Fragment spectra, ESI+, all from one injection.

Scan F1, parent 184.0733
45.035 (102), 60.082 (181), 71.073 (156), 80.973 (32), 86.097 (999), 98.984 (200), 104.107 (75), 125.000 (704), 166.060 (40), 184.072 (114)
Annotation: Composition C5H15NO4P+; not identified further. (p = 1.00).
Peak formulas, by exact mass: 86.097: C5H12N+; 98.984: H4O4P+; 104.107: C5H14NO+; 125.000: C2H6O4P+; 184.072: C5H15NO4P+ (precursor)

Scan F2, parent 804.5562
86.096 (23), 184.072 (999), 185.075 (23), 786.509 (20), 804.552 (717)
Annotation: Level 3: PC 38:7 | C46H78NO8P | [M+H]+.
Peak formulas, by exact mass: 184.072: C5H15NO4P+; 804.552: C46H79NO8P+ (precursor)

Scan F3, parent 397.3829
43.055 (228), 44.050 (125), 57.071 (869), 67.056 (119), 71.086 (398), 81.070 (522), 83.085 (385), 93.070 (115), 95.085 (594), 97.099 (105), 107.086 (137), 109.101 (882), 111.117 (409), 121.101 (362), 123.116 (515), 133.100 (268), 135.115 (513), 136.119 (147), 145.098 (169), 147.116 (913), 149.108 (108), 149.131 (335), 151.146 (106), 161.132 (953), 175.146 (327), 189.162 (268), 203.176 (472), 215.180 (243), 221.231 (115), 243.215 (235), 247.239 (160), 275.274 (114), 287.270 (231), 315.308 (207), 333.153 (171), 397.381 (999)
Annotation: Composition C29H49+; not identified further. Likely class: Steroids and steroid derivatives. (p = 0.98).
Peak formulas, by exact mass: 43.055: C3H7+; 71.086: C5H11+; 81.070: C6H9+; 83.085: C6H11+; 93.070: C7H9+; 95.085: C7H11+; 109.101: C8H13+; 111.117: C8H15+; 121.101: C9H13+; 133.100: C10H13+; 147.116: C11H15+; 149.131: C11H17+; 161.132: C12H17+; 215.180: C16H23+; 397.381: C29H49+ (precursor)
Structure candidates for C29H48 [M+H]+, most likely first: CC(=CC(C)C1CCC2C3CC=C4CC(C)CCC4(C)C3CCC12C)CC(C)C: 10%; CC(C)C(C)C=CCC(C)C1CCC2C3CC=C4CCCCC4(C)C3CCC12C: 9%; something else: 81%

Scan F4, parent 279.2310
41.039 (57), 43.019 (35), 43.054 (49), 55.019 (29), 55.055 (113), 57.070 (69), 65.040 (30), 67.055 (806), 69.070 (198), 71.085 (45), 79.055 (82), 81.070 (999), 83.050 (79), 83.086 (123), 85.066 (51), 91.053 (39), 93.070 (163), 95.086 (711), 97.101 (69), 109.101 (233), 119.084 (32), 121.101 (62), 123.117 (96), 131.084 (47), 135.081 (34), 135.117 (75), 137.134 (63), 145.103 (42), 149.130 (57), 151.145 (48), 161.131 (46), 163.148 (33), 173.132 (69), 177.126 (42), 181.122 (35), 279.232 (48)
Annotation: Composition C18H31O2+; not identified further. Likely class: Fatty Acyls. (p = 1.00).
Peak formulas, by exact mass: 41.039: C3H5+; 43.054: C3H7+; 55.055: C4H7+; 57.070: C4H9+; 67.055: C5H7+; 69.070: C5H9+; 71.085: C5H11+; 81.070: C6H9+; 83.050: C5H7O+; 83.086: C6H11+; 93.070: C7H9+; 95.086: C7H11+; 97.101: C7H13+; 109.101: C8H13+; 121.101: C9H13+; 123.117: C9H15+; 131.084: C10H11+; 135.117: C10H15+; 177.126: C12H17O+; 279.232: C18H31O2+ (precursor)

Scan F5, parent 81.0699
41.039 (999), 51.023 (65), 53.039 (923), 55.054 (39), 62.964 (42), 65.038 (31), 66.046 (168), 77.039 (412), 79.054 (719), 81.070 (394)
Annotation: Composition C6H9+; not identified further. May be an in-source fragment. (p = 0.98).
Peak formulas, by exact mass: 41.039: C3H5+; 51.023: C4H3+; 53.039: C4H5+; 81.070: C6H9+ (precursor)

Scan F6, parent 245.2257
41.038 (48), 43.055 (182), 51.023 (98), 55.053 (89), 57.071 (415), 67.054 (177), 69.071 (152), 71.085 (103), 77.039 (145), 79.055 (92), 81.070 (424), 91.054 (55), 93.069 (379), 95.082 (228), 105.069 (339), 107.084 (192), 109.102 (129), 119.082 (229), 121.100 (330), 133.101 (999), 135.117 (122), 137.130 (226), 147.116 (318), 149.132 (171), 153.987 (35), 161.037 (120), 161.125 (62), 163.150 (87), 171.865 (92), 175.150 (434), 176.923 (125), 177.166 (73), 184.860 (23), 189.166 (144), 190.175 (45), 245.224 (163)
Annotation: Composition C18H29+; not identified further. (p = 1.00).
Peak formulas, by exact mass: 41.038: C3H5+; 43.055: C3H7+; 51.023: C4H3+; 55.053: C4H7+; 57.071: C4H9+; 67.054: C5H7+; 69.071: C5H9+; 71.085: C5H11+; 77.039: C6H5+; 81.070: C6H9+; 91.054: C7H7+; 93.069: C7H9+; 105.069: C8H9+; 109.102: C8H13+; 121.100: C9H13+; 133.101: C10H13+; 135.117: C10H15+; 147.116: C11H15+; 149.132: C11H17+; 245.224: C18H29+ (precursor)
Structure candidates for C18H30O [M+H-H2O]+, most likely first: octadeca-7,9,12,15-tetraen-6-ol, CCC=CCC=CCC=CC=CC(O)CCCCC: 30%; octadeca-6,10,12,15-tetraen-9-ol, CCC=CCC=CC=CC(O)CC=CCCCCC: 19%; octadeca-4,6,9,12-tetraen-3-ol, CCCCCC=CCC=CCC=CC=CC(O)CC: 8%; octadeca-3,5,9,12-tetraen-7-ol, CCC=CC=CC(O)CC=CCC=CCCCCC: 4%; something else: 39%

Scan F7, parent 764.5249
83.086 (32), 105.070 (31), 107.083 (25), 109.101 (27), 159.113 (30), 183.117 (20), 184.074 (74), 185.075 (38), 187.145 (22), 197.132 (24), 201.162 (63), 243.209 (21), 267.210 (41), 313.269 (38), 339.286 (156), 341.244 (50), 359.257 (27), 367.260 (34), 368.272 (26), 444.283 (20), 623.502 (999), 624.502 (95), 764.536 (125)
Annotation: Level 4: C43H75NO8P+.
Peak formulas, by exact mass: 184.074: C5H15NO4P+; 267.210: C20H27+; 341.244: C16H38O5P+; 623.502: C41H67O4+

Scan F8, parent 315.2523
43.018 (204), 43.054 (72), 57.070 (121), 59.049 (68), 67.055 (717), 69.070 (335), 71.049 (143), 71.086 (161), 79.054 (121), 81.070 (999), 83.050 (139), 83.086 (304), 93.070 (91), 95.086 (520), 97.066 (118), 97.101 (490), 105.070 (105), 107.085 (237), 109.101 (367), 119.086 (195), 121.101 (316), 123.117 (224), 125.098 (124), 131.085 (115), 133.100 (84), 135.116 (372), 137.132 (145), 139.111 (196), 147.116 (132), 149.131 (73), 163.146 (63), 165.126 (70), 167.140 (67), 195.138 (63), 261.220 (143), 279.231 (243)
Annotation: Ion C18H35O4+, likely [M+H]+ of C18H34O4; structure open. Likely class: Fatty Acyls. (p = 0.80).
Peak formulas, by exact mass: 43.018: C2H3O+; 43.054: C3H7+; 57.070: C4H9+; 59.049: C3H7O+; 67.055: C5H7+; 69.070: C5H9+; 71.049: C4H7O+; 71.086: C5H11+; 79.054: C6H7+; 81.070: C6H9+; 83.050: C5H7O+; 83.086: C6H11+; 93.070: C7H9+; 95.086: C7H11+; 97.101: C7H13+; 105.070: C8H9+; 107.085: C8H11+; 109.101: C8H13+; 119.086: C9H11+; 121.101: C9H13+; 123.117: C9H15+; 131.085: C10H11+; 133.100: C10H13+; 135.116: C10H15+; 137.132: C10H17+; 139.111: C9H15O+; 147.116: C11H15+; 165.126: C11H17O+; 279.231: C18H31O2+

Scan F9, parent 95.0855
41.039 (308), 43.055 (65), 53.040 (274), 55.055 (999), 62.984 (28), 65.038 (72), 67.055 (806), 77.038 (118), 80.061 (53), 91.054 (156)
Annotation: Composition C7H11+; not identified further. (p = 1.00).
Peak formulas, by exact mass: 41.039: C3H5+; 43.055: C3H7+; 55.055: C4H7+; 65.038: C5H5+; 67.055: C5H7+

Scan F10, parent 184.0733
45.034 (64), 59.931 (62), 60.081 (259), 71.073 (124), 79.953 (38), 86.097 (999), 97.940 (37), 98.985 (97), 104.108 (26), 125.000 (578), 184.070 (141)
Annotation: Composition C5H15NO4P+; not identified further. (p = 1.00).
Peak formulas, by exact mass: 45.034: C2H5O+; 60.081: C3H10N+; 86.097: C5H12N+; 98.985: H4O4P+; 125.000: C2H6O4P+

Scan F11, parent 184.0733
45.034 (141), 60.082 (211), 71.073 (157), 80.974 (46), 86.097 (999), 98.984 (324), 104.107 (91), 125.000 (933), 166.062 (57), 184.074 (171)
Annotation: Composition C5H15NO4P+; not identified further. (p = 1.00).
Peak formulas, by exact mass: 45.034: C2H5O+; 80.974: H2O3P+; 86.097: C5H12N+; 98.984: H4O4P+; 104.107: C5H14NO+; 125.000: C2H6O4P+; 166.062: C5H13NO3P+; 184.074: C5H15NO4P+ (precursor)

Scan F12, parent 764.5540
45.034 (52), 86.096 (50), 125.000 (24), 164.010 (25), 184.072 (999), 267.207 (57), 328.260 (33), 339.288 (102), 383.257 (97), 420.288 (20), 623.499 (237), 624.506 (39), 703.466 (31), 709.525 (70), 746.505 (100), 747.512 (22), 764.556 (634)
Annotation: [M+H]+ of PC O-36:6, C44H78NO7P (rule-based lipid annotation).
Peak formulas, by exact mass: 45.034: C2H5O+; 86.096: C5H12N+; 184.072: C5H15NO4P+; 267.207: C13H32O3P+; 339.288: C21H39O3+; 383.257: C25H35O3+; 623.499: C34H72O7P+; 764.556: C44H79NO7P+ (precursor)

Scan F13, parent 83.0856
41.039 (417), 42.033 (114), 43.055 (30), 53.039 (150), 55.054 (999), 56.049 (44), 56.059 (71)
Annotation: Composition C6H11+; not identified further. (p = 0.94).
Peak formulas, by exact mass: 41.039: C3H5+; 53.039: C4H5+; 55.054: C4H7+

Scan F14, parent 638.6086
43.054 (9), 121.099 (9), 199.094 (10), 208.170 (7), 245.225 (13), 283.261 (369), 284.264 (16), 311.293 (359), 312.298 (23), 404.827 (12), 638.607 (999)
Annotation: Composition C40H80NO4+; not identified further. (p = 0.95).
Peak formulas, by exact mass: 283.261: C18H35O2+; 311.293: C20H39O2+; 638.607: C40H80NO4+ (precursor)

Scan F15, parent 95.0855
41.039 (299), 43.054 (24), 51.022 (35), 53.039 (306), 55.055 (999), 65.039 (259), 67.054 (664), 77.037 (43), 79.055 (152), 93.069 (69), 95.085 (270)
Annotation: Composition C7H11+; not identified further. (p = 1.00).
Peak formulas, by exact mass: 41.039: C3H5+; 53.039: C4H5+; 55.055: C4H7+; 65.039: C5H5+; 67.054: C5H7+; 95.085: C7H11+ (precursor)
Structure candidates for C7H12O [M+H-H2O]+, most likely first: 2E,4Z-Heptadien-1-ol, CCC=CC=CCO: 13%; something else: 87%

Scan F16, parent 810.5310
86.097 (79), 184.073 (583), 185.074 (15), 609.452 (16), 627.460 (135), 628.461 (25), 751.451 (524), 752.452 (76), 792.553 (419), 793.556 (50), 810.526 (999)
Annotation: Unassigned.

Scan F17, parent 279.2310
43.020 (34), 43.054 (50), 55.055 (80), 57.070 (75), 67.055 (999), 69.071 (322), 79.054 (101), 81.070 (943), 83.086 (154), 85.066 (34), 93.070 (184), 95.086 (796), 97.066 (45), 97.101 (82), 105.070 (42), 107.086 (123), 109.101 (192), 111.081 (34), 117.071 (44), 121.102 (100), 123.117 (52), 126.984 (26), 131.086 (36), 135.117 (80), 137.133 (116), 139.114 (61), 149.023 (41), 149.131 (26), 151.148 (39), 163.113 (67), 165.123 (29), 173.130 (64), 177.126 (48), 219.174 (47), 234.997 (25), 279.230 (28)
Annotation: Composition C18H31O2+; not identified further. Likely class: Fatty Acyls. (p = 1.00).
Peak formulas, by exact mass: 43.054: C3H7+; 57.070: C4H9+; 67.055: C5H7+; 69.071: C5H9+; 79.054: C6H7+; 81.070: C6H9+; 83.086: C6H11+; 93.070: C7H9+; 95.086: C7H11+; 97.101: C7H13+; 105.070: C8H9+; 107.086: C8H11+; 109.101: C8H13+; 121.102: C9H13+; 123.117: C9H15+; 135.117: C10H15+; 137.133: C10H17+; 219.174: C15H23O+; 279.230: C18H31O2+ (precursor)

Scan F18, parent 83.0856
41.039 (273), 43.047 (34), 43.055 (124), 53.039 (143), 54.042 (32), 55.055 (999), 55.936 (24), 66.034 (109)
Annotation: Composition C6H11+; not identified further. (p = 0.94).
Peak formulas, by exact mass: 41.039: C3H5+; 53.039: C4H5+; 55.055: C4H7+

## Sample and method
Organism or sample type: Homo sapiens
Mass spectrometer: 6545 Q-TOF LC/MS
Data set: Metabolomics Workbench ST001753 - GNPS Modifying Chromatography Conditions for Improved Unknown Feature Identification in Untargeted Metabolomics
